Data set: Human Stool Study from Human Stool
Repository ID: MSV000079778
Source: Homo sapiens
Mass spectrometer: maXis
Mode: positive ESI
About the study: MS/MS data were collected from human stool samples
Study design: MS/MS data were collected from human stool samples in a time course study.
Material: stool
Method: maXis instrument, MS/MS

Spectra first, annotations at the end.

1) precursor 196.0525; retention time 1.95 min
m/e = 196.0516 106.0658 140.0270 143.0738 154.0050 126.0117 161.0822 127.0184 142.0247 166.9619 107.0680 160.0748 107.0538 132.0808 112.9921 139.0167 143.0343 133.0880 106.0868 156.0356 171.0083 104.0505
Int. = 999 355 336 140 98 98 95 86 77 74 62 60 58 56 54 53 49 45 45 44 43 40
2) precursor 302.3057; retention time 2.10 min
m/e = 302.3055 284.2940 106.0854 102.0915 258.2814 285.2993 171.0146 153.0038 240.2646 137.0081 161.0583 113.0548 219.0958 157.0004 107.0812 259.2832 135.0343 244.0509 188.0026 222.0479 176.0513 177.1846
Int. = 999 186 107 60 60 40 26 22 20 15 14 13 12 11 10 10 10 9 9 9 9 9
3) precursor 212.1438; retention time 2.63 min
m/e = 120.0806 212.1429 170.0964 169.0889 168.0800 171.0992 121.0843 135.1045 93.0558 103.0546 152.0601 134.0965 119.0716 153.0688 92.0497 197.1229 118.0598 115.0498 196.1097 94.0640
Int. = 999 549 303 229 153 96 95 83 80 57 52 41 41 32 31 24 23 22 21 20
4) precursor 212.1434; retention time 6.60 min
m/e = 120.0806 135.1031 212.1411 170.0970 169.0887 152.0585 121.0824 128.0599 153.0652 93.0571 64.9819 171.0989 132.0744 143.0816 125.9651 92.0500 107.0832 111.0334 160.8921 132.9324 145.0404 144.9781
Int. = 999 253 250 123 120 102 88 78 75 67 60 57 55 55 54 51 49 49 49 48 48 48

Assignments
1 (196.0525): Best ion formula, uncertain: C10H11ClNO+. Confidence 0.60.
Chance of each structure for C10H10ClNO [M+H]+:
  O=C1CCCc2nccc(CCl)c21 (in silico) 0.08
  1-chloro-4,5-dihydro-3H-1-benzazepin-2-one, O=C1CCCc2ccccc2N1Cl 0.05
  N-[4-chloro-2-[(E)-prop-1-enyl]phenyl]formamide, CC=Cc1cc(Cl)ccc1NC=O 0.03
  other 0.84
Peak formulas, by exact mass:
  m/z 196.0516 C10H11ClNO+ precursor
  m/z 160.0748 C10H10NO+ (HCl lost)
  m/z 154.0050 C7H5ClNO+ (C3H6 lost)
  m/z 140.0270 C7H7ClN+ (C3H4O lost)
  m/z 132.0808 C9H10N+ (CHClO lost)
  m/z 126.0117 C6H5ClN+ (C4H6O lost)
  m/z 106.0658 C7H8N+ (C3H3ClO lost)
  m/z 104.0505 C7H6N+ (C3H5ClO lost)
2 (302.3057): Likely formula C18H39NO2 ([M+H]+, ion C18H40NO2+). Confidence 0.90.
Chance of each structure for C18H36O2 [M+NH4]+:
  stearic acid, CCCCCCCCCCCCCCCCCC(=O)O 0.11
  other 0.89
Peak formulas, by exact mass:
  m/z 302.3055 C18H40NO2+ precursor
  m/z 284.2940 C18H38NO+ (H2O lost)
  m/z 258.2814 C16H36NO+ (C2H4O lost)
  m/z 106.0854 C4H12NO2+ (C14H28 lost)
  m/z 102.0915 C5H12NO+
3 (212.1438): Ion formula C15H18N+; adduct and structure open. Class: Benzene and substituted derivatives.
Peak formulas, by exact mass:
  m/z 212.1429 C15H18N+ precursor
  m/z 170.0964 C12H12N+ (C3H6 lost)
  m/z 168.0800 C12H10N+ (C3H8 lost)
  m/z 134.0965 C9H12N+ (C6H6 lost)
  m/z 120.0806 C8H10N+ (C7H8 lost)
  m/z 103.0546 C8H7+ (C7H11N lost)
4 (212.1434): Likely formula C15H17N ([M+H]+, ion C15H18N+).
Peak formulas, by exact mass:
  m/z 212.1411 C15H18N+ precursor
  m/z 170.0970 C12H12N+ (C3H6 lost)
  m/z 120.0806 C8H10N+ (C7H8 lost)
  m/z 92.0500 C6H6N+ (C9H12 lost)
